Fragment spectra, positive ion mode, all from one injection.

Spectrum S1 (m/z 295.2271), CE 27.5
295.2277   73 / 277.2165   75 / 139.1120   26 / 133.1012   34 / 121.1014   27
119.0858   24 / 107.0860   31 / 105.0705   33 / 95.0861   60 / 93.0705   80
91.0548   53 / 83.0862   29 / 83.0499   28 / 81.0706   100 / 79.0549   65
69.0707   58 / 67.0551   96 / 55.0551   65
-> Ion formula C18H31O3+; adduct and structure open.
Annotated peaks: 55.0551 C4H7+; 67.0551 C5H7+; 69.0707 C5H9+; 79.0549 C6H7+; 81.0706 C6H9+; 83.0499 C5H7O+; 83.0862 C6H11+; 91.0548 C7H7+; 93.0705 C7H9+; 95.0861 C7H11+; 105.0705 C8H9+; 107.0860 C8H11+; 119.0858 C9H11+; 121.1014 C9H13+; 133.1012 C10H13+; 139.1120 C9H15O+; 277.2165 C18H29O2+; 295.2277 C18H31O3+ precursor

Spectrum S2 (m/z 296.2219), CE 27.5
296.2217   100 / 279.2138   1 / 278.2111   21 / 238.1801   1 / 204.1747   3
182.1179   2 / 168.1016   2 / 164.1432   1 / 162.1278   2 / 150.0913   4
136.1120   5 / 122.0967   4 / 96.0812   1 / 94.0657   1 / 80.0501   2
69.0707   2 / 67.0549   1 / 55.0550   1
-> Likely formula C17H29NO3 ([M+H]+, ion C17H30NO3+).
Annotated peaks: 55.0550 C4H7+; 67.0549 C5H7+; 69.0707 C5H9+; 80.0501 C5H6N+; 94.0657 C6H8N+; 96.0812 C6H10N+; 122.0967 C8H12N+; 136.1120 C9H14N+; 150.0913 C9H12NO+; 162.1278 C11H16N+; 164.1432 C11H18N+; 168.1016 C9H14NO2+; 182.1179 C10H16NO2+; 204.1747 C14H22N+; 238.1801 C14H24NO2+; 278.2111 C17H28NO2+; 296.2217 C17H30NO3+ precursor

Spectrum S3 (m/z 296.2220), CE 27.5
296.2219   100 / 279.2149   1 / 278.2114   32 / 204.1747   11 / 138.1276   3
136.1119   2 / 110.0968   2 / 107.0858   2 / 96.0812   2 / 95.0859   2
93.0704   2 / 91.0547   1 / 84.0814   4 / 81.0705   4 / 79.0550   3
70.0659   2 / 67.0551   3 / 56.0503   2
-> Likely formula C17H29NO3 ([M+H]+, ion C17H30NO3+).
Annotated peaks: 56.0503 C3H6N+; 67.0551 C5H7+; 70.0659 C4H8N+; 79.0550 C6H7+; 81.0705 C6H9+; 84.0814 C5H10N+; 91.0547 C7H7+; 93.0704 C7H9+; 95.0859 C7H11+; 96.0812 C6H10N+; 107.0858 C8H11+; 110.0968 C7H12N+; 136.1119 C9H14N+; 138.1276 C9H16N+; 204.1747 C14H22N+; 278.2114 C17H28NO2+; 296.2219 C17H30NO3+ precursor

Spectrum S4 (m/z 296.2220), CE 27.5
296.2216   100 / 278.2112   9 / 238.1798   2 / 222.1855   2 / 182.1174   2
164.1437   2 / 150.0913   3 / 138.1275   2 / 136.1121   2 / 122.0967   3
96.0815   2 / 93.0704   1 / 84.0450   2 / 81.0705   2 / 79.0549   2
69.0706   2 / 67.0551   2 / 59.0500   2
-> Likely formula C17H29NO3 ([M+H]+, ion C17H30NO3+).
Annotated peaks: 59.0500 C3H7O+; 67.0551 C5H7+; 69.0706 C5H9+; 79.0549 C6H7+; 81.0705 C6H9+; 84.0450 C4H6NO+; 93.0704 C7H9+; 96.0815 C6H10N+; 122.0967 C8H12N+; 136.1121 C9H14N+; 138.1275 C9H16N+; 150.0913 C9H12NO+; 164.1437 C11H18N+; 182.1174 C10H16NO2+; 222.1855 C14H24NO+; 238.1798 C14H24NO2+; 278.2112 C17H28NO2+; 296.2216 C17H30NO3+ precursor

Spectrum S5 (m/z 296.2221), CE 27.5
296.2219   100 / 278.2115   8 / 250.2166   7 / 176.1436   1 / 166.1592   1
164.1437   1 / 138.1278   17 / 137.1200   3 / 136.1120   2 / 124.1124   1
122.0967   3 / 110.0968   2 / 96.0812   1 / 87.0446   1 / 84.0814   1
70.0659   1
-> Likely formula C17H29NO3 ([M+H]+, ion C17H30NO3+).
Annotated peaks: 70.0659 C4H8N+; 84.0814 C5H10N+; 87.0446 C4H7O2+; 96.0812 C6H10N+; 110.0968 C7H12N+; 122.0967 C8H12N+; 124.1124 C8H14N+; 136.1120 C9H14N+; 138.1278 C9H16N+; 164.1437 C11H18N+; 166.1592 C11H20N+; 176.1436 C12H18N+; 250.2166 C16H28NO+; 278.2115 C17H28NO2+; 296.2219 C17H30NO3+ precursor

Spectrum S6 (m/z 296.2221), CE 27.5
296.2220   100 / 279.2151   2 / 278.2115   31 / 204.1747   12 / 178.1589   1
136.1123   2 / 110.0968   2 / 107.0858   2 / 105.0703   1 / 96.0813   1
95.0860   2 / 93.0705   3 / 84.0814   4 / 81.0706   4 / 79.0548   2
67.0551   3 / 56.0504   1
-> Likely formula C17H29NO3 ([M+H]+, ion C17H30NO3+).
Annotated peaks: 56.0504 C3H6N+; 67.0551 C5H7+; 79.0548 C6H7+; 81.0706 C6H9+; 84.0814 C5H10N+; 93.0705 C7H9+; 95.0860 C7H11+; 96.0813 C6H10N+; 105.0703 C8H9+; 107.0858 C8H11+; 110.0968 C7H12N+; 136.1123 C9H14N+; 178.1589 C12H20N+; 204.1747 C14H22N+; 278.2115 C17H28NO2+; 296.2220 C17H30NO3+ precursor

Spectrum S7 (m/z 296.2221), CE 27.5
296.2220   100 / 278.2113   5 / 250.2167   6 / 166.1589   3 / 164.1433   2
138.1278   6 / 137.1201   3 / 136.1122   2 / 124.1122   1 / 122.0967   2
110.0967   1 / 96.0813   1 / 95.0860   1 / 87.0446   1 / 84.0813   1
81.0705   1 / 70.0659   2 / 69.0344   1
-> Likely formula C17H29NO3 ([M+H]+, ion C17H30NO3+).
Annotated peaks: 69.0344 C4H5O+; 70.0659 C4H8N+; 81.0705 C6H9+; 84.0813 C5H10N+; 87.0446 C4H7O2+; 95.0860 C7H11+; 96.0813 C6H10N+; 110.0967 C7H12N+; 122.0967 C8H12N+; 124.1122 C8H14N+; 136.1122 C9H14N+; 138.1278 C9H16N+; 164.1433 C11H18N+; 166.1589 C11H20N+; 250.2167 C16H28NO+; 278.2113 C17H28NO2+; 296.2220 C17H30NO3+ precursor

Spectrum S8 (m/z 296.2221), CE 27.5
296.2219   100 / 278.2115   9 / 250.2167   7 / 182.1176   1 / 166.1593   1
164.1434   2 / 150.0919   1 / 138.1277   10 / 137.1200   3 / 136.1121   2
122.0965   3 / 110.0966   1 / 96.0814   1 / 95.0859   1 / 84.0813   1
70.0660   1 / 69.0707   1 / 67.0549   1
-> Likely formula C17H29NO3 ([M+H]+, ion C17H30NO3+).
Annotated peaks: 67.0549 C5H7+; 69.0707 C5H9+; 70.0660 C4H8N+; 84.0813 C5H10N+; 95.0859 C7H11+; 96.0814 C6H10N+; 110.0966 C7H12N+; 122.0965 C8H12N+; 136.1121 C9H14N+; 138.1277 C9H16N+; 150.0919 C9H12NO+; 164.1434 C11H18N+; 166.1593 C11H20N+; 182.1176 C10H16NO2+; 250.2167 C16H28NO+; 278.2115 C17H28NO2+; 296.2219 C17H30NO3+ precursor

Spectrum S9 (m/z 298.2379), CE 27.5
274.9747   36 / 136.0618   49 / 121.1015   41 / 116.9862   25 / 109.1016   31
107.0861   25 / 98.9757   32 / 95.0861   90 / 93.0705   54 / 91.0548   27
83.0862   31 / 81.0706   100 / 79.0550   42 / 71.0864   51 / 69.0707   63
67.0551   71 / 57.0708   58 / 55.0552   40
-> Ion formula C17H32NO3+; adduct and structure open.
Annotated peaks: 55.0552 C4H7+; 57.0708 C4H9+; 67.0551 C5H7+; 69.0707 C5H9+; 71.0864 C5H11+; 79.0550 C6H7+; 81.0706 C6H9+; 83.0862 C6H11+; 91.0548 C7H7+; 93.0705 C7H9+; 95.0861 C7H11+; 107.0861 C8H11+; 109.1016 C8H13+; 121.1015 C9H13+

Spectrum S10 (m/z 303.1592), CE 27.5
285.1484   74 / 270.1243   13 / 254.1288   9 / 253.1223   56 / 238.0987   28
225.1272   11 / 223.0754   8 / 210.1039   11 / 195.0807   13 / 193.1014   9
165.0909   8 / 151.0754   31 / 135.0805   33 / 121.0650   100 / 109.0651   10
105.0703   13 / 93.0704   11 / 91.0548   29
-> Ion formula C18H23O4+; adduct and structure open.
Annotated peaks: 91.0548 C7H7+; 93.0704 C7H9+; 105.0703 C8H9+; 109.0651 C7H9O+; 121.0650 C8H9O+; 135.0805 C9H11O+; 151.0754 C9H11O2+; 165.0909 C10H13O2+; 193.1014 C15H13+; 210.1039 C15H14O+•; 223.0754 C15H11O2+; 225.1272 C16H17O+; 238.0987 C16H14O2+•; 253.1223 C17H17O2+; 270.1243 C17H18O3+•; 285.1484 C18H21O3+

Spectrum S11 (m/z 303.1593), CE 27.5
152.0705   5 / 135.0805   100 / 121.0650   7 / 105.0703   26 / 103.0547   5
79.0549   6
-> Likely formula C18H22O4 ([M+H]+, ion C18H23O4+). Likely class: Stilbenes.
Chance of each structure for C18H22O4 [M+H]+: 1,2,3-trimethoxy-5-[2-(4-methoxyphenyl)ethyl]benzene, COc1ccc(CCc2cc(OC)c(OC)c(OC)c2)cc1: 20%; [3,4-dimethoxy-5-[2-(3-methoxyphenyl)ethyl]phenyl]methanol, COc1cccc(CCc2cc(CO)cc(OC)c2OC)c1: 11%; something else: 69%
Annotated peaks: 79.0549 C6H7+; 103.0547 C8H7+; 105.0703 C8H9+; 121.0650 C8H9O+; 135.0805 C9H11O+

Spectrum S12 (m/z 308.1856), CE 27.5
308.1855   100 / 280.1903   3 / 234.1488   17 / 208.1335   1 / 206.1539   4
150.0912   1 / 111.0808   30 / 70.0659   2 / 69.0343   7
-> Likely formula C17H25NO4 ([M+H]+, ion C17H26NO4+).
Annotated peaks: 69.0343 C4H5O+; 70.0659 C4H8N+; 111.0808 C7H11O+; 150.0912 C9H12NO+; 206.1539 C13H20NO+; 208.1335 C12H18NO2+; 234.1488 C14H20NO2+; 280.1903 C16H26NO3+; 308.1855 C17H26NO4+ precursor

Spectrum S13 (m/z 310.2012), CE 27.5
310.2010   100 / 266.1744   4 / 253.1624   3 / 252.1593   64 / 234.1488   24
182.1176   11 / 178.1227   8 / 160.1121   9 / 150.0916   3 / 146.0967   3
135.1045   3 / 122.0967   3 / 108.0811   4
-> Likely formula C17H27NO4 ([M+H]+, ion C17H28NO4+).
Annotated peaks: 108.0811 C7H10N+; 122.0967 C8H12N+; 146.0967 C10H12N+; 150.0916 C9H12NO+; 160.1121 C11H14N+; 178.1227 C11H16NO+; 182.1176 C10H16NO2+; 234.1488 C14H20NO2+; 252.1593 C14H22NO3+; 266.1744 C15H24NO3+; 310.2010 C17H28NO4+ precursor

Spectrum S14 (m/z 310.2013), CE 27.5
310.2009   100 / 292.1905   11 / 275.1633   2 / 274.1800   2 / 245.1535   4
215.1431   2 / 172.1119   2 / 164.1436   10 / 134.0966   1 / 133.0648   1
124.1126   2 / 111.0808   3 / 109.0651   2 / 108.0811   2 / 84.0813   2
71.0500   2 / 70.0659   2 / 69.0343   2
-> Ion formula C17H28NO4+; adduct and structure open.
Annotated peaks: 69.0343 C4H5O+; 70.0659 C4H8N+; 71.0500 C4H7O+; 84.0813 C5H10N+; 108.0811 C7H10N+; 109.0651 C7H9O+; 111.0808 C7H11O+; 124.1126 C8H14N+; 133.0648 C9H9O+; 134.0966 C9H12N+; 164.1436 C11H18N+; 215.1431 C15H19O+; 245.1535 C16H21O2+; 274.1800 C17H24NO2+; 275.1633 C17H23O3+; 292.1905 C17H26NO3+; 310.2009 C17H28NO4+ precursor

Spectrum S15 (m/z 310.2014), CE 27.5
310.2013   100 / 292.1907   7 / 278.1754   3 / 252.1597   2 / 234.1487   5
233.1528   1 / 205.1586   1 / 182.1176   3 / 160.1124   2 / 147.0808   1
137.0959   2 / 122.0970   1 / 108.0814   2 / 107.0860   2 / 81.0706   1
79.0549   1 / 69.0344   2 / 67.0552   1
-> Ion formula C17H28NO4+; adduct and structure open.
Annotated peaks: 67.0552 C5H7+; 69.0344 C4H5O+; 79.0549 C6H7+; 81.0706 C6H9+; 107.0860 C8H11+; 108.0814 C7H10N+; 122.0970 C8H12N+; 137.0959 C9H13O+; 147.0808 C10H11O+; 160.1124 C11H14N+; 182.1176 C10H16NO2+; 205.1586 C14H21O+; 233.1528 C15H21O2+; 234.1487 C14H20NO2+; 252.1597 C14H22NO3+; 278.1754 C16H24NO3+; 292.1907 C17H26NO3+; 310.2013 C17H28NO4+ precursor

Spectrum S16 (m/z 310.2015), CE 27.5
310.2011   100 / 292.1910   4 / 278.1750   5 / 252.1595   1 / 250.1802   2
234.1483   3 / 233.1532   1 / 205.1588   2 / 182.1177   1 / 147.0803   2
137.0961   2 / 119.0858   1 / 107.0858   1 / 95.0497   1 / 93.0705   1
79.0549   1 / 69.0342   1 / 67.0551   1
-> Ion formula C17H28NO4+; adduct and structure open.
Annotated peaks: 67.0551 C5H7+; 69.0342 C4H5O+; 79.0549 C6H7+; 93.0705 C7H9+; 95.0497 C6H7O+; 107.0858 C8H11+; 119.0858 C9H11+; 137.0961 C9H13O+; 147.0803 C10H11O+; 182.1177 C10H16NO2+; 205.1588 C14H21O+; 233.1532 C15H21O2+; 234.1483 C14H20NO2+; 250.1802 C15H24NO2+; 252.1595 C14H22NO3+; 278.1750 C16H24NO3+; 292.1910 C17H26NO3+; 310.2011 C17H28NO4+ precursor

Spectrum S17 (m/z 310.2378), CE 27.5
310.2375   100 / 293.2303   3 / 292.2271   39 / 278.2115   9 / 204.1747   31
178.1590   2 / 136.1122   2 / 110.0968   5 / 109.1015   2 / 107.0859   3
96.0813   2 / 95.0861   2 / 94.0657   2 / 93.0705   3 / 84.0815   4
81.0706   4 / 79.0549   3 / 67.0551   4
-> Likely formula C18H31NO3 ([M+H]+, ion C18H32NO3+).
Annotated peaks: 67.0551 C5H7+; 79.0549 C6H7+; 81.0706 C6H9+; 84.0815 C5H10N+; 93.0705 C7H9+; 94.0657 C6H8N+; 95.0861 C7H11+; 96.0813 C6H10N+; 107.0859 C8H11+; 109.1015 C8H13+; 110.0968 C7H12N+; 136.1122 C9H14N+; 178.1590 C12H20N+; 204.1747 C14H22N+; 278.2115 C17H28NO2+; 292.2271 C18H30NO2+; 310.2375 C18H32NO3+ precursor

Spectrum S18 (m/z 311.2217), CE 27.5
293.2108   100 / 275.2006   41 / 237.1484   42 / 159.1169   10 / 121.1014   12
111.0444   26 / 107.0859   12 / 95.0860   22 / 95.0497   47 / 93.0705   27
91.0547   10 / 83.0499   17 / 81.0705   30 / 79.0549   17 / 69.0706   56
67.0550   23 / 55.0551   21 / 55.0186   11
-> Ion formula C18H31O4+; adduct and structure open.
Annotated peaks: 55.0186 C3H3O+; 55.0551 C4H7+; 67.0550 C5H7+; 69.0706 C5H9+; 79.0549 C6H7+; 81.0705 C6H9+; 83.0499 C5H7O+; 91.0547 C7H7+; 93.0705 C7H9+; 95.0497 C6H7O+; 95.0860 C7H11+; 107.0859 C8H11+; 111.0444 C6H7O2+; 121.1014 C9H13+; 159.1169 C12H15+; 237.1484 C14H21O3+; 275.2006 C18H27O2+; 293.2108 C18H29O3+

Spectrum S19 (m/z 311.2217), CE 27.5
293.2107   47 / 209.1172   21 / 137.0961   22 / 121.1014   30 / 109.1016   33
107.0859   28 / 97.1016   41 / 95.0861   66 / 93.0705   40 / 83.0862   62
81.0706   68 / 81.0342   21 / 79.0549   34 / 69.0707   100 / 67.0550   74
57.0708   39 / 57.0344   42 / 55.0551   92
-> Ion formula C18H31O4+; adduct and structure open.
Annotated peaks: 55.0551 C4H7+; 57.0344 C3H5O+; 57.0708 C4H9+; 67.0550 C5H7+; 69.0707 C5H9+; 79.0549 C6H7+; 81.0342 C5H5O+; 81.0706 C6H9+; 83.0862 C6H11+; 93.0705 C7H9+; 95.0861 C7H11+; 97.1016 C7H13+; 107.0859 C8H11+; 109.1016 C8H13+; 121.1014 C9H13+; 137.0961 C9H13O+; 209.1172 C12H17O3+; 293.2107 C18H29O3+

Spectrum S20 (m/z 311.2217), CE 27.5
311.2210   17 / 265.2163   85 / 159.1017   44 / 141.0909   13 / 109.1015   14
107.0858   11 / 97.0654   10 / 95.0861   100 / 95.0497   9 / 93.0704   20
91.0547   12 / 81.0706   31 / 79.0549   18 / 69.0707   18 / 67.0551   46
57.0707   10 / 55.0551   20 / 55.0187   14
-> Ion formula C18H31O4+; adduct and structure open.
Annotated peaks: 55.0187 C3H3O+; 55.0551 C4H7+; 57.0707 C4H9+; 67.0551 C5H7+; 69.0707 C5H9+; 79.0549 C6H7+; 81.0706 C6H9+; 91.0547 C7H7+; 93.0704 C7H9+; 95.0497 C6H7O+; 95.0861 C7H11+; 97.0654 C6H9O+; 107.0858 C8H11+; 109.1015 C8H13+; 141.0909 C8H13O2+; 159.1017 C8H15O3+; 265.2163 C17H29O2+; 311.2210 C18H31O4+ precursor

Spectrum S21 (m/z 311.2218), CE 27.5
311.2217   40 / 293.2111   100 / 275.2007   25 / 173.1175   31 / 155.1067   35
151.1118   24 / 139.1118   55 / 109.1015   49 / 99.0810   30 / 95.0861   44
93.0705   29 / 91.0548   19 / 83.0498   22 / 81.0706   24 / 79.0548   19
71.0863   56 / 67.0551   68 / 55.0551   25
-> Ion formula C18H31O4+; adduct and structure open.
Annotated peaks: 55.0551 C4H7+; 67.0551 C5H7+; 71.0863 C5H11+; 79.0548 C6H7+; 81.0706 C6H9+; 83.0498 C5H7O+; 91.0548 C7H7+; 93.0705 C7H9+; 95.0861 C7H11+; 99.0810 C6H11O+; 109.1015 C8H13+; 139.1118 C9H15O+; 151.1118 C10H15O+; 155.1067 C9H15O2+; 173.1175 C9H17O3+; 275.2007 C18H27O2+; 293.2111 C18H29O3+; 311.2217 C18H31O4+ precursor

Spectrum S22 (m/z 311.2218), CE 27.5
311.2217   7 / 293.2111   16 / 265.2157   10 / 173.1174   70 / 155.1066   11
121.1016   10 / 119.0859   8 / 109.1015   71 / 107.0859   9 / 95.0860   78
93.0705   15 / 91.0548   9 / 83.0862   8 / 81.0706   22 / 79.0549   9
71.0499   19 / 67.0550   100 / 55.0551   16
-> Ion formula C18H31O4+; adduct and structure open. Likely class: Fatty Acyls.
Annotated peaks: 55.0551 C4H7+; 67.0550 C5H7+; 71.0499 C4H7O+; 79.0549 C6H7+; 81.0706 C6H9+; 83.0862 C6H11+; 91.0548 C7H7+; 93.0705 C7H9+; 95.0860 C7H11+; 107.0859 C8H11+; 109.1015 C8H13+; 119.0859 C9H11+; 121.1016 C9H13+; 155.1066 C9H15O2+; 173.1174 C9H17O3+; 265.2157 C17H29O2+; 293.2111 C18H29O3+; 311.2217 C18H31O4+ precursor

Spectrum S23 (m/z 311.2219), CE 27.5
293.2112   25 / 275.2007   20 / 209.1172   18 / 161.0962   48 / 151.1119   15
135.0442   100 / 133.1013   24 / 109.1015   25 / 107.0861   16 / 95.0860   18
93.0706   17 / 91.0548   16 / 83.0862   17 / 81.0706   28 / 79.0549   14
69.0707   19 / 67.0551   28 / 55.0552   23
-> Ion formula C18H31O4+; adduct and structure open.
Annotated peaks: 55.0552 C4H7+; 67.0551 C5H7+; 69.0707 C5H9+; 79.0549 C6H7+; 81.0706 C6H9+; 83.0862 C6H11+; 91.0548 C7H7+; 93.0706 C7H9+; 95.0860 C7H11+; 107.0861 C8H11+; 109.1015 C8H13+; 133.1013 C10H13+; 135.0442 C8H7O2+; 151.1119 C10H15O+; 161.0962 C11H13O+; 209.1172 C12H17O3+; 275.2007 C18H27O2+; 293.2112 C18H29O3+

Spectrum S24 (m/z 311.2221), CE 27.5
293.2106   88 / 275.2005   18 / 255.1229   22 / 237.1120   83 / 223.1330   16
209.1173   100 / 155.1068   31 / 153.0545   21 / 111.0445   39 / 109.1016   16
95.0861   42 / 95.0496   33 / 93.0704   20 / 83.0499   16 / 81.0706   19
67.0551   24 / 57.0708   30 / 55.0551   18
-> Ion formula C18H31O4+; adduct and structure open.
Annotated peaks: 55.0551 C4H7+; 57.0708 C4H9+; 67.0551 C5H7+; 81.0706 C6H9+; 83.0499 C5H7O+; 93.0704 C7H9+; 95.0496 C6H7O+; 95.0861 C7H11+; 109.1016 C8H13+; 111.0445 C6H7O2+; 153.0545 C8H9O3+; 155.1068 C9H15O2+; 209.1173 C12H17O3+; 223.1330 C13H19O3+; 275.2005 C18H27O2+; 293.2106 C18H29O3+

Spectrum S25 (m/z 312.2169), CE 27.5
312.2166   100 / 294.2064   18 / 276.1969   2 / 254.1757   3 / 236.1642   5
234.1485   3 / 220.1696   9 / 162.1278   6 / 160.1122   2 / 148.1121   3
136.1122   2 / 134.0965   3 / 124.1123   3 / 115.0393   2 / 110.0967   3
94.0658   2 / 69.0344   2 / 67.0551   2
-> Likely formula C17H29NO4 ([M+H]+, ion C17H30NO4+).
Annotated peaks: 67.0551 C5H7+; 69.0344 C4H5O+; 94.0658 C6H8N+; 110.0967 C7H12N+; 115.0393 C5H7O3+; 124.1123 C8H14N+; 134.0965 C9H12N+; 136.1122 C9H14N+; 148.1121 C10H14N+; 160.1122 C11H14N+; 162.1278 C11H16N+; 220.1696 C14H22NO+; 234.1485 C14H20NO2+; 236.1642 C14H22NO2+; 254.1757 C14H24NO3+; 276.1969 C17H26NO2+; 294.2064 C17H28NO3+; 312.2166 C17H30NO4+ precursor

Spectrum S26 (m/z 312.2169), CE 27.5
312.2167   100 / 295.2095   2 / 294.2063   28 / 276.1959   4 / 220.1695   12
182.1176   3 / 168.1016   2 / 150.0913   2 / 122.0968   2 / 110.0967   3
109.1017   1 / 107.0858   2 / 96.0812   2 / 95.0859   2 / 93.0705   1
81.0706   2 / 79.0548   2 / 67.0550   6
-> Likely formula C17H29NO4 ([M+H]+, ion C17H30NO4+).
Annotated peaks: 67.0550 C5H7+; 79.0548 C6H7+; 81.0706 C6H9+; 93.0705 C7H9+; 95.0859 C7H11+; 96.0812 C6H10N+; 107.0858 C8H11+; 109.1017 C8H13+; 110.0967 C7H12N+; 122.0968 C8H12N+; 150.0913 C9H12NO+; 168.1016 C9H14NO2+; 182.1176 C10H16NO2+; 220.1695 C14H22NO+; 276.1959 C17H26NO2+; 294.2063 C17H28NO3+; 312.2167 C17H30NO4+ precursor

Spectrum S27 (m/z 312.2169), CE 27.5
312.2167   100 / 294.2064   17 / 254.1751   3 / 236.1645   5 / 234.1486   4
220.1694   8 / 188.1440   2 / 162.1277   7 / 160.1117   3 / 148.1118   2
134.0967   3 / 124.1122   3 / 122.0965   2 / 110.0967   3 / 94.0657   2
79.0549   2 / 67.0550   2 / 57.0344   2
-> Likely formula C17H29NO4 ([M+H]+, ion C17H30NO4+).
Annotated peaks: 57.0344 C3H5O+; 67.0550 C5H7+; 79.0549 C6H7+; 94.0657 C6H8N+; 110.0967 C7H12N+; 122.0965 C8H12N+; 124.1122 C8H14N+; 134.0967 C9H12N+; 148.1118 C10H14N+; 160.1117 C11H14N+; 162.1277 C11H16N+; 220.1694 C14H22NO+; 234.1486 C14H20NO2+; 236.1645 C14H22NO2+; 254.1751 C14H24NO3+; 294.2064 C17H28NO3+; 312.2167 C17H30NO4+ precursor

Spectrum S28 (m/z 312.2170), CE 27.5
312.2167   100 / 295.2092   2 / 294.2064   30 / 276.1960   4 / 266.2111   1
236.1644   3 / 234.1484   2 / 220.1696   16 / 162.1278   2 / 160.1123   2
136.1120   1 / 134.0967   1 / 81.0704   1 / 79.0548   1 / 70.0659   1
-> Likely formula C17H29NO4 ([M+H]+, ion C17H30NO4+).
Annotated peaks: 70.0659 C4H8N+; 79.0548 C6H7+; 81.0704 C6H9+; 134.0967 C9H12N+; 136.1120 C9H14N+; 160.1123 C11H14N+; 162.1278 C11H16N+; 220.1696 C14H22NO+; 234.1484 C14H20NO2+; 236.1644 C14H22NO2+; 266.2111 C16H28NO2+; 276.1960 C17H26NO2+; 294.2064 C17H28NO3+; 312.2167 C17H30NO4+ precursor

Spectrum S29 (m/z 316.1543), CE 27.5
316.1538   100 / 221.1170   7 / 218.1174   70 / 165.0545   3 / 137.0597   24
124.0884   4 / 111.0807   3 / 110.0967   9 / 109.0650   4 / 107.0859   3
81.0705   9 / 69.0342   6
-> Ion formula C18H22NO4+; adduct and structure open.
Annotated peaks: 69.0342 C4H5O+; 81.0705 C6H9+; 107.0859 C8H11+; 109.0650 C7H9O+; 110.0967 C7H12N+; 111.0807 C7H11O+; 137.0597 C8H9O2+; 165.0545 C9H9O3+; 218.1174 C13H16NO2+; 221.1170 C13H17O3+; 316.1538 C18H22NO4+ precursor

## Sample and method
Species named by the depositors: Stemona japonica
Instrument: Q Exactive
Project: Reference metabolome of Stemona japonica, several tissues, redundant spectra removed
